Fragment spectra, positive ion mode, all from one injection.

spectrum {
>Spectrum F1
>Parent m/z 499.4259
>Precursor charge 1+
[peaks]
{59.0497, 0.03} C3H7O+
{60.0449, 0.01}
{72.0811, 0.02} C4H10N+
{81.0699, 0.01}
{87.0442, 0.18} C4H7O2+
{88.0475, 0.02}
{95.0854, 0.01}
{439.4045, 0.01} C30H51N2+ loss of C2H4O2
{456.4243, 0.01}
{480.4761, 0.01}
{481.4154, 0.12} C32H53N2O+ loss of H2O
{481.4777, 0.01}
{482.4185, 0.02}
{499.4262, 1.00} precursor
}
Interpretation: C32H55N2O2+ fits the precursor and fragments; [M+H]+ of C32H54N2O2. Structure not assigned. Retention 405 s.

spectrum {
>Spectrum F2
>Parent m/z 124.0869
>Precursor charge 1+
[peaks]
{54.0344, 0.04} C3H4N+ loss of C3H6N2
{56.0500, 0.05} C3H6N+ loss of C3H4N2
{68.0499, 0.01} C4H6N+ loss of C2H4N2
{81.0450, 0.21} C4H5N2+ loss of C2H5N
{81.0699, 0.01}
{82.0528, 0.22}
{83.0605, 0.19} C4H7N2+ loss of C2H3N
{84.0446, 0.02}
{95.0604, 0.02} C5H7N2+ loss of CH3N
{96.0682, 0.02}
{97.0760, 0.01} C5H9N2+ loss of HCN
{107.0604, 0.02} C6H7N2+ loss of NH3
{124.0870, 1.00} precursor
}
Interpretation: The ion is C6H10N3+. Retention 411 s.

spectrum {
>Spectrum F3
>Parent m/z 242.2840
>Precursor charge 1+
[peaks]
{57.0704, 0.41} C4H9+
{71.0859, 0.26} C5H11+
{81.0701, 0.02}
{85.1014, 0.20} C6H13+
{95.0853, 0.03}
{114.9563, 0.13}
{123.1169, 0.02}
{132.9669, 0.09}
{161.0819, 0.10}
{161.0945, 0.02}
{178.9598, 0.33}
{179.0925, 0.02}
{196.9705, 0.03}
{201.9762, 0.07}
{202.1090, 0.03}
{207.1022, 0.03}
{220.1193, 0.03}
{242.2843, 1.00} precursor
}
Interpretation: The ion is C16H36N+. Likely class: Organonitrogen compounds. Retention 407 s.

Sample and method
Sample origin: Homo sapiens
Acquired on: Q Exactive
Material: feces
Method: C18 positive ESI, Q Exactive
Clinical group: healthy
Extract: ethanol-water (9:1)
Project: Amerindians UrbanizationGradient
Tags: feces, urine, skin, urban
